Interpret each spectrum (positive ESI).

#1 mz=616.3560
70.058   28
86.092   299
87.094   52
102.050   26
120.078   31
129.063   62
129.099   51
132.098   56
136.069   34
159.091   33
197.127   149 <C8H15N5O+•>
215.139   848 <C10H19N2O3+>
216.139   69
225.123   62 <C11H17N2O3+>
227.175   45 <C12H23N2O2+>
229.152   46
243.134   999 <C11H19N2O4+>
244.136   89
261.142   52
262.141   27
338.213   55 <C22H28NO2+>
356.220   106
357.224   47
374.232   58 <C22H32NO4+>
485.262   38
-> Ion C28H50N5O10+, likely [M+H]+ of C28H49N5O10; structure open. (p = 0.98). Retention 4.4 min.

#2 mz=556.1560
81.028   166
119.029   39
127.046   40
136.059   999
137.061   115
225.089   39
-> Composition C20H27N7O10P+; not identified further. (p = 0.97). Retention 2.8 min.

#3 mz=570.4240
72.076   61
86.093   435
120.078   55
185.162   331
186.166   48
199.179   803
200.183   165
213.158   179
214.165   38
227.174   999
228.175   128
231.168   95
267.119   36
326.242   45 <C12H32N5O5+>
340.264   228
341.260   72
-> Ion C29H56N5O6+, likely [M+H]+ of C29H55N5O6; structure open. (p = 0.99). Retention 5.1 min.

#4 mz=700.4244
70.060   56
84.040   142
86.092   392
87.097   63
101.069   163
118.083   95
120.078   77 <C3H10N3O2+>
129.062   46
131.116   80
183.109   81 <C4H15N4O4+>
197.127   147 <C8H15N5O+•>
201.122   923
202.126   122
209.083   45 <C12H9N4+>
214.155   102 <C10H20N3O2+>
225.121   61
227.176   60 <C12H23N2O2+>
229.118   999 <C10H17N2O4+>
230.120   141
231.169   94
242.150   649 <C11H20N3O3+>
243.153   67
269.188   77 <C14H25N2O3+>
297.185   59 <C20H25O2+>
321.147   45
325.193   55 <C20H25N2O2+>
341.219   203
342.203   414
343.203   121 <C20H27N2O3+>
357.177   77
359.228   139
360.233   87 <C25H30NO+>
383.228   84
470.261   155
471.260   48 <C24H39O9+>
583.347   71
-> Ion C32H58N7O10+, likely [M+H]+ of C32H57N7O10; structure open. Likely class: Carboxylic acids and derivatives. (p = 0.90). Retention 4.9 min.

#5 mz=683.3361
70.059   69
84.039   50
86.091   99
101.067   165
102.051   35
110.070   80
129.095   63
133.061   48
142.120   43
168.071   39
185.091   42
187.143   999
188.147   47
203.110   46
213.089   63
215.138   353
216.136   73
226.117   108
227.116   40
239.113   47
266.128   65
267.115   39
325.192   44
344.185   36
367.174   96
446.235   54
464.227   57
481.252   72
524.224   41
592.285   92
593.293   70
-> Unassigned. Retention 3.3 min.

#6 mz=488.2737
84.039   120
86.092   360
87.094   39
101.066   114
102.052   64
110.067   145
114.055   38
116.068   60
120.075   78
121.081   41
129.097   53
132.100   143
136.074   99
141.099   81
156.100   99
171.112   47
173.126   55
183.114   41 <C9H15N2O2+>
196.143   35
197.127   240 <C8H15N5O+•>
198.125   36
201.122   999
202.126   72
212.094   36
213.093   45
215.141   201 <C10H19N2O3+>
225.124   68 <C11H17N2O3+>
229.118   141 <C10H17N2O4+>
230.125   41 <C8H16N5O3+>
231.128   38
240.134   46 <C11H18N3O3+>
242.150   413 <C11H20N3O3+>
243.136   195 <C11H19N2O4+>
247.133   42 <C15H19O3+>
260.160   71 <C11H22N3O4+>
383.168   32
-> Ion C21H38N5O8+, likely [M+H]+ of C21H37N5O8; structure open. (p = 0.90). Retention 3.8 min.

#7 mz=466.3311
83.079   16
84.075   36
98.981   37
123.038   15
155.007   66
294.316   999 <C20H40N+>
295.320   237
296.319   22
312.327   193 <C20H42NO+>
313.330   36
392.294   48 <C20H43NO4P+>
393.301   13
448.312   15
466.330   29 <C23H49NO6P+ (precursor)>
-> Ion C23H49NO6P+, likely [M+H]+ of C23H48NO6P; structure open. Likely class: Glycerophospholipids. (p = 0.98). Retention 8.7 min.
Candidates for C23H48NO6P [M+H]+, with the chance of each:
- CCCCCCCCC=CCCCCCCCCNCCOP(=O)(O)OCC(O)CO (in silico): 9%
- something else: 91%

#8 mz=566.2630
86.090   61
110.068   57
120.077   92 <C3H10N3O2+>
130.061   59 <C4H8N3O2+>
132.078   65
143.114   39
144.076   102
159.053   32
159.090   999
160.093   140
171.112   31
187.105   240
188.111   64
215.101   46
307.149   48
335.140   363 <C20H19N2O3+>
336.141   87
352.162   82 <C15H22N5O5+>
353.162   42
-> Ion C29H36N5O7+, likely [M+H]+ of C29H35N5O7; structure open. Likely class: Polypeptides. (p = 0.97). Retention 4.6 min.
Candidates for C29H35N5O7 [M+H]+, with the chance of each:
- CC(C)C(NC(=O)C(N)CC(=O)O)C(=O)NC(Cc1c[nH]c2ccccc12)C(=O)NC(Cc1ccccc1)C(=O)O (in silico): 13%
- CC(C)C(N)C(=O)NC(CC(=O)O)C(=O)NC(Cc1c[nH]c2ccccc12)C(=O)NC(Cc1ccccc1)C(=O)O (in silico): 5%
- something else: 82%

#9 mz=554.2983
86.093   180
103.050   41 <C3H7N2O2+>
120.077   999 <C3H10N3O2+>
121.079   58
129.101   30
165.100   415
166.084   113
186.086   46
197.128   45
201.123   42 <C9H17N2O3+>
214.157   44
227.115   41 <C9H15N4O3+>
230.072   33
242.083   99 <C14H12NO3+>
242.152   33
248.142   50
251.114   42 <C11H15N4O3+>
259.108   98 <C14H15N2O3+>
269.124   33
276.134   319 <C14H18N3O3+>
277.138   43
279.168   32
389.220   36
433.218   30
517.317   39
-> Ion C29H40N5O6+, likely [M+H]+ of C29H39N5O6; structure open. Likely class: Polypeptides. (p = 0.99). Retention 4.8 min.
Candidates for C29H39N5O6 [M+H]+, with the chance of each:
- CC(C)CC(NC(=O)C(CCC(N)=O)NC(=O)C(N)Cc1ccccc1)C(=O)NC(Cc1ccccc1)C(=O)O (in silico): 11%
- CCC(C)C(NC(=O)C(CCC(N)=O)NC(=O)C(N)Cc1ccccc1)C(=O)NC(Cc1ccccc1)C(=O)O (in silico): 6%
- something else: 83%

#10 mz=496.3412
86.092   87
104.103   303
105.106   17
124.997   104
166.060   32
184.072   999 <C9H12O4+•>
185.075   61
258.110   23 <C8H21NO6P+>
313.275   68 <C19H37O3+>
314.281   15
478.329   27 <C24H49NO6P+>
479.337   11
496.339   91 <C24H51NO7P+ (precursor)>
-> Lipid LPC 16:0 (C24H50NO7P, [M+H]+), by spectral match. Class: lysophosphatidylcholine. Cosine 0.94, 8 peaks. Retention 7.8 min.

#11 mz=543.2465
70.060   57
74.055   64
84.041   42
86.094   74
102.051   122
103.050   64 <C3H7N2O2+>
110.072   76 <C5H8N3+>
120.078   999 <C3H10N3O2+>
121.078   70
136.074   63
140.070   45 <C7H10NO2+>
141.105   29
155.121   34
166.083   302
167.090   55
169.095   42
184.158   30
186.116   31
203.102   74 <C8H15N2O4+>
206.079   36
221.126   32
229.153   45
231.106   53
232.117   40
240.133   56 <C11H18N3O3+>
249.122   702
250.126   63
251.101   79
267.134   266 <C13H19N2O4+>
277.121   254 <C17H15N3O+•>
278.120   47
298.120   28
360.155   148 <C18H22N3O5+>
378.167   83 <C18H24N3O6+>
525.232   39
531.195   30
-> Ion C27H35N4O8+, likely [M+H]+ of C27H34N4O8; structure open. (p = 0.96). Retention 3.9 min.
Candidates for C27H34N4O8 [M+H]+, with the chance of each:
- CC(O)C(NC(=O)C(CCC(=O)O)NC(=O)C(N)Cc1ccccc1)C(=O)NC(Cc1ccccc1)C(=O)O (in silico): 16%
- something else: 84%

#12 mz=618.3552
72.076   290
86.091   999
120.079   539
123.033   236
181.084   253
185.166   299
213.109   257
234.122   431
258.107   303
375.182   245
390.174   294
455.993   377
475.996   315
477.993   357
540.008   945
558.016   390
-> Unknown. Retention 6.0 min.

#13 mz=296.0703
93.029   127
93.051   36
99.053   71
107.056   42
108.040   311
134.057   999
135.061   48
136.073   129
146.068   68
147.077   80
150.053   56
156.009   83
160.086   168
161.088   42
162.064   184
176.023   41
177.011   39
188.081   122 <C10H10N3O+>
189.085   71
190.097   57 <C10H12N3O+>
194.037   122
198.021   471 <C8H8NO3S+ from *S(=O)(=O)c1ccc(NC(C)=O)cc1>
199.024   43
216.091   38
296.074   217 <C12H14N3O4S+ (precursor)>
-> C12H13N3O4S, seen as [M+H]+. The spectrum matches Acetyl-sulfamethoxazole, CC(=O)Nc1ccc(S(=O)(=O)Nc2cc(C)on2)cc1 (MSI level 2). (Benzene and substituted derivatives). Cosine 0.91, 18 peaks. Retention 4.2 min.

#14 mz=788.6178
81.064   11
83.080   15
86.093   23
97.099   12
109.097   16
123.036   22
124.996   20
137.055   11
184.072   999
185.075   57
186.076   20
209.078   17
223.096   12
251.127   12
255.121   15
265.254   20
339.291   28
341.301   19
342.311   10
352.284   30
354.300   11
603.531   32
604.533   15
605.553   269 <C39H73O4+>
606.555   110
607.557   10
788.618   26 <C44H87NO8P+ (precursor)>
-> Level 3: PC 36:1 | C44H86NO8P | [M+H]+. Retention 10.2 min.

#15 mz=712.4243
70.059   97
84.075   35
86.091   117
120.075   50
127.085   37
129.099   29
155.079   358
187.072   54 <C7H11N2O4+>
197.125   50 <C5H17N4O4+>
199.181   85 <C11H23N2O+>
203.139   79 <C9H19N2O3+>
215.139   77 <C10H19N2O3+>
225.121   41
227.173   72
243.132   49
244.099   32
256.129   164 <C11H18N3O4+>
284.125   999
285.129   167
286.131   49
300.156   95
314.174   36
332.182   35
369.215   265
370.214   62 <C21H28N3O3+>
371.192   35
373.141   47
389.196   34
397.207   435
398.212   99
468.247   71 <C21H34N5O7+>
486.256   926 <C21H36N5O8+>
487.261   246
510.309   47 <C27H44NO8+>
599.347   33
712.431   28 <C33H58N7O10+ (precursor)>
-> Ion C33H58N7O10+, likely [M+H]+ of C33H57N7O10; structure open. Likely class: Carboxylic acids and derivatives. (p = 0.91). Retention 4.1 min.

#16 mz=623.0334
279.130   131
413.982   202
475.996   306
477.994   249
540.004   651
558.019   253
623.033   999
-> No annotation. Retention 6.3 min.

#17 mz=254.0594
65.034   28
68.044   39
78.029   11
79.013   23
80.045   24
92.045   294
93.053   186
94.058   29
96.040   24
99.051   198
107.056   31
108.041   999
109.044   77
110.056   23
146.069   35
147.077   118
148.083   36
156.009   896
157.012   77
158.005   21
160.085   143
161.000   21
161.089   13
188.082   50 <C10H10N3O+>
190.096   12
254.058   52 <C10H12N3O3S+ (precursor)>
-> Ion C10H12N3O3S+, likely [M+H]+ of C10H11N3O3S; structure open. Likely class: Benzene and substituted derivatives. (p = 0.97). Retention 3.9 min.

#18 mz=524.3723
86.093   70
88.034   18
98.979   25
104.103   305
105.104   16
106.047   19
123.041   12
124.997   67
155.009   19
166.061   25
173.018   16
184.072   999 <C9H12O4+•>
185.074   61
186.075   14
258.109   22 <C8H21NO6P+>
341.305   199 <C21H41O3+>
342.311   21
354.303   27
506.364   25 <C26H53NO6P+>
524.372   126 <C26H55NO7P+ (precursor)>
-> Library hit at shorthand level: LPC 18:0 | C26H54NO7P | [M+H]+. Compound class: lysophosphatidylcholine. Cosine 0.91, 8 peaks. Retention 8.5 min.

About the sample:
Sample origin: Homo sapiens
MS platform: maXis
Run details: method: Bruker maXis Impact II, C18 reversed-phase LC-MS/MS; material: sputum; extract: ethyl acetate and methanol; clinical group: cystic fibrosis
Data set: Longitudinal CF Sputum Samples
Tags: Cystic Fibrosis
